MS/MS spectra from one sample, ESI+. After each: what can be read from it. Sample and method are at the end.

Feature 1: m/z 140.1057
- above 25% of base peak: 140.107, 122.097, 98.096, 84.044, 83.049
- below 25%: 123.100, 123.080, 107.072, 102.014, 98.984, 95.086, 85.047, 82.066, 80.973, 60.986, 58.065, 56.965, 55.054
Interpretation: The ion is C8H14NO+. Confidence 1.00. tR 8.9 min.
Peak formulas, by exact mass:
  55.054 C4H7+ loss of C4H7NO
  58.065 C3H8N+ loss of C5H6O
  82.066 C5H8N+ loss of C3H6O
  83.049 C5H7O+ loss of C3H7N
  84.044 C4H6NO+ loss of C4H8
  95.086 C7H11+ loss of CH3NO
  98.096 C6H12N+ loss of C2H2O
  122.097 C8H12N+ loss of H2O
  123.080 C8H11O+ loss of NH3
  140.107 C8H14NO+ (precursor)

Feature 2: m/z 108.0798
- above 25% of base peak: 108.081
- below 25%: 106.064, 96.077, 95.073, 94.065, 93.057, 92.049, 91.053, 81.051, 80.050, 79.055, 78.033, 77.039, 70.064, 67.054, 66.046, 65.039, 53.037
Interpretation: The ion is C7H10N+. Confidence 0.99. tR 6.7 min.
Peak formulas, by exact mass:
  65.039 C5H5+ loss of C2H5N
  67.054 C5H7+ loss of C2H3N
  70.064 C4H8N+ loss of C3H2
  77.039 C6H5+ loss of CH5N
  78.033 C5H4N+ loss of C2H6
  80.050 C5H6N+ loss of C2H4
  92.049 C6H6N+ loss of CH4
  93.057 C6H7N+•
  94.065 C6H8N+ loss of CH2
  108.081 C7H10N+ (precursor)

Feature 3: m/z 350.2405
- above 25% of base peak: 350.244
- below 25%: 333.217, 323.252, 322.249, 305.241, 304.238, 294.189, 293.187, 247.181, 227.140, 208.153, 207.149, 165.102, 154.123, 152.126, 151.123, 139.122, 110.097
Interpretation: Ion C19H32N3O3+, likely [M+H]+ of C19H31N3O3; structure open. Confidence 0.86. tR 9.0 min.
Peak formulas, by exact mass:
  110.097 C7H12N+
  139.122 C8H15N2+
  151.123 C9H15N2+
  154.123 C9H16NO+
  165.102 C9H13N2O+
  207.149 C12H19N2O+
  227.140 C11H19N2O3+
  247.181 C15H23N2O+
  293.187 C16H25N2O3+ loss of C3H7N
  304.238 C18H30N3O+ loss of CH2O2
  322.249 C18H32N3O2+ loss of CO
  333.217 C19H29N2O3+ loss of NH3
  350.244 C19H32N3O3+ (precursor)

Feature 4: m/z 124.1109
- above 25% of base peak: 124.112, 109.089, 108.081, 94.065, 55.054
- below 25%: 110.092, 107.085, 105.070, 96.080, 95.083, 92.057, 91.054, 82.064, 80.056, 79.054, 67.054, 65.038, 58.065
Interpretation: The ion is C8H14N+. Confidence 1.00. tR 6.5 min.
Peak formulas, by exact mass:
  55.054 C4H7+ loss of C4H7N
  58.065 C3H8N+ loss of C5H6
  65.038 C5H5+ loss of C3H9N
  67.054 C5H7+ loss of C3H7N
  79.054 C6H7+ loss of C2H7N
  82.064 C5H8N+ loss of C3H6
  94.065 C6H8N+ loss of C2H6
  96.080 C6H10N+ loss of C2H4
  107.085 C8H11+ loss of NH3
  108.081 C7H10N+ loss of CH4
  124.112 C8H14N+ (precursor)

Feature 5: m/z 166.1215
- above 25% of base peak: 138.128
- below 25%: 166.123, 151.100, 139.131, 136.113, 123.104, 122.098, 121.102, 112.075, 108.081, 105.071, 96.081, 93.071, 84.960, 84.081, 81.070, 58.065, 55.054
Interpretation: The ion is C10H16NO+. Confidence 1.00. tR 8.4 min.
Peak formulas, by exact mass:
  55.054 C4H7+
  58.065 C3H8N+
  81.070 C6H9+ loss of C4H7NO
  84.081 C5H10N+ loss of C5H6O
  93.071 C7H9+ loss of C3H7NO
  96.081 C6H10N+ loss of C4H6O
  105.071 C8H9+ loss of C2H7NO
  108.081 C7H10N+ loss of C3H6O
  112.075 C6H10NO+ loss of C4H6
  121.102 C9H13+ loss of CH3NO
  136.113 C9H14N+ loss of CH2O
  138.128 C9H16N+ loss of CO
  151.100 C9H13NO+•
  166.123 C10H16NO+ (precursor)

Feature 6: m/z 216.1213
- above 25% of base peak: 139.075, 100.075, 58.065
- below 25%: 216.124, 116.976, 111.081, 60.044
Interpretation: Ion C10H18NO4+, likely [M+H]+ of C10H17NO4; structure open. Confidence 0.92. tR 4.1 min.
Peak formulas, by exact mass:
  58.065 C3H8N+
  60.044 C2H6NO+
  100.075 C5H10NO+
  111.081 C7H11O+
  139.075 C8H11O2+ loss of C2H7NO2
  216.124 C10H18NO4+ (precursor)

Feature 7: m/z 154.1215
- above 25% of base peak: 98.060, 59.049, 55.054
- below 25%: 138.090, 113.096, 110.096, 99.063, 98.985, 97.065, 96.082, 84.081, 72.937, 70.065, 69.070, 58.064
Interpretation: The ion is C9H16NO+. Confidence 1.00. tR 7.9 min.
Peak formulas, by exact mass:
  55.054 C4H7+ loss of C5H9NO
  58.064 C3H8N+ loss of C6H8O
  59.049 C3H7O+ loss of C6H9N
  69.070 C5H9+ loss of C4H7NO
  70.065 C4H8N+ loss of C5H8O
  84.081 C5H10N+ loss of C4H6O
  97.065 C6H9O+ loss of C3H7N
  98.060 C5H8NO+ loss of C4H8
  110.096 C7H12N+ loss of C2H4O
  113.096 C7H13O+ loss of C2H3N

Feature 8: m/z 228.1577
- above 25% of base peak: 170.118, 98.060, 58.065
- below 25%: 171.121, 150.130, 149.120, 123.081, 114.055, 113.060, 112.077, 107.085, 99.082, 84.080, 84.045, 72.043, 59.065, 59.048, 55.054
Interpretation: Ion C12H22NO3+, likely [M+H]+ of C12H21NO3; structure open. Confidence 0.93. tR 5.5 min.
Peak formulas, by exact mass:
  55.054 C4H7+
  58.065 C3H8N+
  59.048 C3H7O+
  72.043 C3H6NO+
  84.045 C4H6NO+
  98.060 C5H8NO+
  107.085 C8H11+
  113.060 C6H9O2+
  114.055 C5H8NO2+
  123.081 C8H11O+
  170.118 C9H16NO2+ loss of C3H6O

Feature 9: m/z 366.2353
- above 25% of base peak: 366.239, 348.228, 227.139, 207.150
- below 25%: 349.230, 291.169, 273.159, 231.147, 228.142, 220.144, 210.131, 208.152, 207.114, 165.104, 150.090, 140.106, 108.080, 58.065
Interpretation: Ion C19H32N3O4+, likely [M+H]+ of C19H31N3O4; structure open. Confidence 0.90. tR 7.7 min.
Peak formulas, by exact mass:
  58.065 C3H8N+
  108.080 C7H10N+
  140.106 C8H14NO+
  207.114 C11H15N2O2+
  207.150 C12H19N2O+
  220.144 C12H18N3O+
  227.139 C11H19N2O3+
  273.159 C16H21N2O2+ loss of C3H11NO2
  291.169 C16H23N2O3+ loss of C3H9NO
  348.228 C19H30N3O3+ loss of H2O
  366.239 C19H32N3O4+ (precursor)

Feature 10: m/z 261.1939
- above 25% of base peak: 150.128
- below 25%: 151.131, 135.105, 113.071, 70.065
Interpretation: Ion C16H25N2O+, likely [M+H]+ of C16H24N2O; structure open. Confidence 0.71. tR 8.6 min.
Peak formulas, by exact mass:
  70.065 C4H8N+
  113.071 C5H9N2O+
  150.128 C10H16N+
Possible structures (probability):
  Lycocernuine, CC1CC2CC3CCCC(=O)N3C3CCC(O)C(C1)N23 as [M+H-H2O]+ 14%
  CC1CC2=CCCC3N4C(=O)CCCC4CC(C1)N23 as [M+H]+ 7%
  not listed 79%

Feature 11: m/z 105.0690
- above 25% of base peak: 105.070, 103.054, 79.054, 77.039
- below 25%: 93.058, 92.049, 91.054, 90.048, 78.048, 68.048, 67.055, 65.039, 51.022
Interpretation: The ion is C8H9+. May be an in-source fragment. Confidence 0.95. tR 8.0 min.
Peak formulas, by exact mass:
  65.039 C5H5+ loss of C3H4
  67.055 C5H7+ loss of C3H2
  77.039 C6H5+ loss of C2H4
  79.054 C6H7+ loss of C2H2
  91.054 C7H7+ loss of CH2
  105.070 C8H9+ (precursor)

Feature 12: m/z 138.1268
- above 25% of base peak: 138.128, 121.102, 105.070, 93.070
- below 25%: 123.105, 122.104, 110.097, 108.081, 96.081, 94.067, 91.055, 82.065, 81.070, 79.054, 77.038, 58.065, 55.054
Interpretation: The ion is C9H16N+. Confidence 1.00. tR 8.0 min.
Peak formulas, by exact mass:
  55.054 C4H7+ loss of C5H9N
  58.065 C3H8N+ loss of C6H8
  79.054 C6H7+ loss of C3H9N
  81.070 C6H9+ loss of C3H7N
  82.065 C5H8N+ loss of C4H8
  93.070 C7H9+ loss of C2H7N
  96.081 C6H10N+ loss of C3H6
  108.081 C7H10N+ loss of C2H6
  110.097 C7H12N+ loss of C2H4
  121.102 C9H13+ loss of NH3
  138.128 C9H16N+ (precursor)
Possible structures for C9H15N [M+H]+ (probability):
  3,5,5-trimethylcyclohexa-1,3-dien-1-amine, CC1=CC(C)(C)CC(N)=C1 14%
  2,6,6-trimethylcyclohexa-1,3-dien-1-amine, CC1=C(N)C(C)(C)CC=C1 4%
  not listed 82%

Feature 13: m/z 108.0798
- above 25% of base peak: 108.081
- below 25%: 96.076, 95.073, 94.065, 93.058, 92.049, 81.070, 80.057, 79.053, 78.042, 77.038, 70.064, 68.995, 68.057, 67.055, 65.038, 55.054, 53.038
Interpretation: The ion is C7H10N+. Likely class: Pyridines and derivatives. Confidence 0.99. tR 4.0 min.
Peak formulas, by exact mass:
  53.038 C4H5+ loss of C3H5N
  55.054 C4H7+ loss of C3H3N
  65.038 C5H5+ loss of C2H5N
  67.055 C5H7+ loss of C2H3N
  70.064 C4H8N+ loss of C3H2
  77.038 C6H5+ loss of CH5N
  79.053 C6H7+ loss of CH3N
  81.070 C6H9+ loss of HCN
  92.049 C6H6N+ loss of CH4
  93.058 C6H7N+•
  94.065 C6H8N+ loss of CH2
  108.081 C7H10N+ (precursor)

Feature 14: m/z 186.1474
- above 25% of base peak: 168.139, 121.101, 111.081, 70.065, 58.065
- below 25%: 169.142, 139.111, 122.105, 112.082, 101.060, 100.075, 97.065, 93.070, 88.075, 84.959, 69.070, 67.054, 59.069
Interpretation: The ion is C10H20NO2+. Confidence 1.00. tR 4.6 min.
Peak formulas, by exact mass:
  58.065 C3H8N+
  67.054 C5H7+
  69.070 C5H9+
  70.065 C4H8N+
  88.075 C4H10NO+ loss of C6H10O
  93.070 C7H9+ loss of C3H11NO2
  97.065 C6H9O+ loss of C4H11NO
  100.075 C5H10NO+ loss of C5H10O
  101.060 C5H9O2+ loss of C5H11N
  111.081 C7H11O+ loss of C3H9NO
  121.101 C9H13+ loss of CH7NO2
  168.139 C10H18NO+ loss of H2O

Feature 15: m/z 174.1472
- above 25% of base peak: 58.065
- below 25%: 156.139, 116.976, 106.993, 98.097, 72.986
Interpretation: Ion C9H20NO2+, likely [M+H]+ of C9H19NO2; structure open. Confidence 0.95. tR 4.6 min.
Peak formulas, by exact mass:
  58.065 C3H8N+
  98.097 C6H12N+ loss of C3H8O2
  156.139 C9H18NO+ loss of H2O

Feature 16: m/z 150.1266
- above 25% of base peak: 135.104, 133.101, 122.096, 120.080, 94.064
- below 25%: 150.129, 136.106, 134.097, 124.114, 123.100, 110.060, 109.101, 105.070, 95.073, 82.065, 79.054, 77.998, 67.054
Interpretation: The ion is C10H16N+. Confidence 0.99. tR 8.6 min.
Peak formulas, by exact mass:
  67.054 C5H7+ loss of C5H9N
  79.054 C6H7+ loss of C4H9N
  82.065 C5H8N+ loss of C5H8
  94.064 C6H8N+ loss of C4H8
  105.070 C8H9+ loss of C2H7N
  109.101 C8H13+ loss of C2H3N
  120.080 C8H10N+ loss of C2H6
  122.096 C8H12N+ loss of C2H4
  133.101 C10H13+ loss of NH3
  134.097 C9H12N+ loss of CH4
  135.104 C9H13N+•
  150.129 C10H16N+ (precursor)

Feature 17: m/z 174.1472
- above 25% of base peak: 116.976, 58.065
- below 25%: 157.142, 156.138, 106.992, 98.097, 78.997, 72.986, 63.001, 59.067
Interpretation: Ion C9H20NO2+, likely [M+H]+ of C9H19NO2; structure open. Confidence 0.95. tR 4.2 min.
Peak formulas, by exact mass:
  58.065 C3H8N+
  98.097 C6H12N+ loss of C3H8O2
  156.138 C9H18NO+ loss of H2O

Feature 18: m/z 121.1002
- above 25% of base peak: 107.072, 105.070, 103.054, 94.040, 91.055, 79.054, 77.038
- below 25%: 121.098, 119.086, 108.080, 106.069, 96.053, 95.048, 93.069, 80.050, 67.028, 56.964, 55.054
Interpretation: The ion is C9H13+. Confidence 1.00. tR 8.0 min.
Peak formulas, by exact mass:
  55.054 C4H7+ loss of C5H6
  77.038 C6H5+ loss of C3H8
  79.054 C6H7+ loss of C3H6
  91.055 C7H7+ loss of C2H6
  93.069 C7H9+ loss of C2H4
  105.070 C8H9+ loss of CH4

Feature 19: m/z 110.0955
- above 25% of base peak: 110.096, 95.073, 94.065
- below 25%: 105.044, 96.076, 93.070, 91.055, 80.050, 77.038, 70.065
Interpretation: Ion C7H12N+, likely [M+H]+ of C7H11N; structure open. Confidence 0.99. tR 4.4 min.
Peak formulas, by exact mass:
  70.065 C4H8N+ loss of C3H4
  80.050 C5H6N+ loss of C2H6
  93.070 C7H9+ loss of NH3
  94.065 C6H8N+ loss of CH4
  110.096 C7H12N+ (precursor)

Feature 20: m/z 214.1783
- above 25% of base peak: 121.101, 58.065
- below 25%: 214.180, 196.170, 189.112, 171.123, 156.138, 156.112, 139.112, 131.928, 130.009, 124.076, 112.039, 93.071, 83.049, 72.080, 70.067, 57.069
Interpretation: The ion is C12H24NO2+. Confidence 0.98. tR 8.1 min.
Peak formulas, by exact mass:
  57.069 C4H9+
  58.065 C3H8N+
  72.080 C4H10N+
  83.049 C5H7O+
  93.071 C7H9+
  121.101 C9H13+ loss of C3H11NO2
  139.112 C9H15O+ loss of C3H9NO
  156.138 C9H18NO+ loss of C3H6O
  196.170 C12H22NO+ loss of H2O
  214.180 C12H24NO2+ (precursor)

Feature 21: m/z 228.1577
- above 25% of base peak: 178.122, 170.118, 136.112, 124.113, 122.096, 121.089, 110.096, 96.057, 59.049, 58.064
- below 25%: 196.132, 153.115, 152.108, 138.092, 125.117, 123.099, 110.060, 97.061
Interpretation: The ion is C12H22NO3+. Confidence 0.99. tR 7.9 min.
Peak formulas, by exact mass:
  58.064 C3H8N+
  59.049 C3H7O+
  110.060 C6H8NO+
  110.096 C7H12N+
  121.089 C8H11N+•
  122.096 C8H12N+
  124.113 C8H14N+
  136.112 C9H14N+ loss of C3H8O3
  138.092 C8H12NO+ loss of C4H10O2
  170.118 C9H16NO2+ loss of C3H6O

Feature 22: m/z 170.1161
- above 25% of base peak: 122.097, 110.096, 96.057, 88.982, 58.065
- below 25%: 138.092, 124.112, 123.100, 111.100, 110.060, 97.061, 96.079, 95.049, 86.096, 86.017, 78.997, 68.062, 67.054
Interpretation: Best ion formula, uncertain: C9H16NO2+. Confidence 0.79. tR 5.1 min.
Peak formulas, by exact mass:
  58.065 C3H8N+
  67.054 C5H7+
  86.096 C5H12N+ loss of C4H4O2
  95.049 C6H7O+ loss of C3H9NO
  110.060 C6H8NO+ loss of C3H8O
  110.096 C7H12N+ loss of C2H4O2
  122.097 C8H12N+ loss of CH4O2
  124.112 C8H14N+ loss of CH2O2
  138.092 C8H12NO+ loss of CH4O

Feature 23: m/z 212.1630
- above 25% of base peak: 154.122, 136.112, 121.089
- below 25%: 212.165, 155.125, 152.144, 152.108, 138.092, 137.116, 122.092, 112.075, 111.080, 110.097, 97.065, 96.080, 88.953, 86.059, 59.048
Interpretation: The ion is C12H22NO2+. Confidence 0.99. tR 7.6 min.
Peak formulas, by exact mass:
  59.048 C3H7O+
  86.059 C4H8NO+
  97.065 C6H9O+
  110.097 C7H12N+
  111.080 C7H11O+
  112.075 C6H10NO+
  121.089 C8H11N+•
  136.112 C9H14N+ loss of C3H8O2
  138.092 C8H12NO+ loss of C4H10O
  152.108 C9H14NO+ loss of C3H8O
  152.144 C10H18N+ loss of C2H4O2
  154.122 C9H16NO+ loss of C3H6O
  212.165 C12H22NO2+ (precursor)

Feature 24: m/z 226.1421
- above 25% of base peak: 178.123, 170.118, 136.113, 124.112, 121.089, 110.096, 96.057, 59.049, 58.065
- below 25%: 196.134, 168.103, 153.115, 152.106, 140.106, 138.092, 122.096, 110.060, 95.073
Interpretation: Ion C12H20NO3+, likely [M+H]+ of C12H19NO3; structure open. Confidence 0.83. tR 7.9 min.
Peak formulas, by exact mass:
  58.065 C3H8N+
  59.049 C3H7O+
  110.060 C6H8NO+
  110.096 C7H12N+
  121.089 C8H11N+•
  122.096 C8H12N+
  124.112 C8H14N+
  136.113 C9H14N+ loss of C3H6O3
  138.092 C8H12NO+ loss of C4H8O2
  140.106 C8H14NO+ loss of C4H6O2
  152.106 C9H14NO+ loss of C3H6O2
  168.103 C9H14NO2+ loss of C3H6O
  170.118 C9H16NO2+ loss of C3H4O
  178.123 C11H16NO+ loss of CH4O2
  196.134 C11H18NO2+ loss of CH2O

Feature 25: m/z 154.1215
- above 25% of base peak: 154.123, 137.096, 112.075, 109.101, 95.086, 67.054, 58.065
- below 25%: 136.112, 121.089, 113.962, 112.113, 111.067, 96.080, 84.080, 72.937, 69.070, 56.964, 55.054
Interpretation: The ion is C9H16NO+. Confidence 1.00. tR 6.0 min.
Peak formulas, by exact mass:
  55.054 C4H7+ loss of C5H9NO
  58.065 C3H8N+ loss of C6H8O
  67.054 C5H7+ loss of C4H9NO
  69.070 C5H9+ loss of C4H7NO
  84.080 C5H10N+ loss of C4H6O
  95.086 C7H11+ loss of C2H5NO
  96.080 C6H10N+ loss of C3H6O
  109.101 C8H13+ loss of CH3NO
  112.075 C6H10NO+ loss of C3H6
  121.089 C8H11N+•
  136.112 C9H14N+ loss of H2O
  137.096 C9H13O+ loss of NH3
  154.123 C9H16NO+ (precursor)

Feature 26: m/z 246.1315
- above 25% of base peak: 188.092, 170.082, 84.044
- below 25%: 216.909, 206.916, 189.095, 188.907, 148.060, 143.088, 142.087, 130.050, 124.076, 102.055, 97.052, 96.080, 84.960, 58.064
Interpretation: Ion C11H20NO5+, likely [M+H]+ of C11H19NO5; structure open. Likely class: Carboxylic acids and derivatives. Confidence 0.98. tR 4.1 min.
Peak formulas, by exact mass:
  58.064 C3H8N+
  84.044 C4H6NO+
  96.080 C6H10N+
  102.055 C4H8NO2+
  124.076 C7H10NO+
  130.050 C5H8NO3+
  142.087 C7H12NO2+
  148.060 C5H10NO4+ loss of C6H10O
  170.082 C8H12NO3+ loss of C3H8O2
  188.092 C8H14NO4+ loss of C3H6O
Possible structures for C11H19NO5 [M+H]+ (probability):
  CC(=O)CC(C)(C)NC(CCC(=O)O)C(=O)O (in silico) 19%
  CCC(CC(C)=O)NC(CCC(=O)O)C(=O)O (in silico) 3%
  not listed 78%

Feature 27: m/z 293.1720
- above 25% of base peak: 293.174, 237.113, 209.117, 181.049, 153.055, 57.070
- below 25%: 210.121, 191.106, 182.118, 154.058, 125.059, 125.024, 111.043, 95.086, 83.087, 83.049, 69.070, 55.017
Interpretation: Formula C17H24O4 ([M+H]+), rings plus double bonds: 6. No structure assigned. tR 8.3 min.
Peak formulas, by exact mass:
  55.017 C3H3O+
  57.070 C4H9+
  69.070 C5H9+
  83.049 C5H7O+
  95.086 C7H11+
  125.024 C6H5O3+
  125.059 C7H9O2+
  153.055 C8H9O3+
  181.049 C9H9O4+
  191.106 C12H15O2+
  209.117 C12H17O3+ loss of C5H8O
  237.113 C13H17O4+ loss of C4H8
  293.174 C17H25O4+ (precursor)

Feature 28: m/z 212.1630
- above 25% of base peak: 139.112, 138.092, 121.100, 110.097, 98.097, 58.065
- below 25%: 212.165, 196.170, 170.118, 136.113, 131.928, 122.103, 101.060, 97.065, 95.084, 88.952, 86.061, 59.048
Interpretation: The ion is C12H22NO2+. Confidence 0.97. tR 8.2 min.
Peak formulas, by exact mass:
  58.065 C3H8N+
  59.048 C3H7O+
  86.061 C4H8NO+
  97.065 C6H9O+
  98.097 C6H12N+
  101.060 C5H9O2+
  110.097 C7H12N+
  121.100 C9H13+ loss of C3H9NO2
  136.113 C9H14N+ loss of C3H8O2
  138.092 C8H12NO+ loss of C4H10O
  139.112 C9H15O+ loss of C3H7NO
  170.118 C9H16NO2+ loss of C3H6
  212.165 C12H22NO2+ (precursor)

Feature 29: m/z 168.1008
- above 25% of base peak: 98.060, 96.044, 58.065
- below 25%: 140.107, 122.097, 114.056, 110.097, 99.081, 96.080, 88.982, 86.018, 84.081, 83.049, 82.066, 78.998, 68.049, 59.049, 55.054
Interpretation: The ion is C9H14NO2+. Confidence 0.96. tR 4.1 min.
Peak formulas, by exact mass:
  55.054 C4H7+
  58.065 C3H8N+
  59.049 C3H7O+
  68.049 C4H6N+
  82.066 C5H8N+ loss of C4H6O2
  83.049 C5H7O+ loss of C4H7NO
  84.081 C5H10N+ loss of C4H4O2
  96.044 C5H6NO+ loss of C4H8O
  96.080 C6H10N+ loss of C3H4O2
  98.060 C5H8NO+ loss of C4H6O
  99.081 C6H11O+ loss of C3H3NO
  110.097 C7H12N+ loss of C2H2O2
  114.056 C5H8NO2+ loss of C4H6
  122.097 C8H12N+ loss of CH2O2
  140.107 C8H14NO+ loss of CO

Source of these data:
Sample origin: Streptomyces sp.
Material: mycelium
Strain: CBMAI 2043
Data set: Endophytic Streptomyces sp. CBMAI 2043
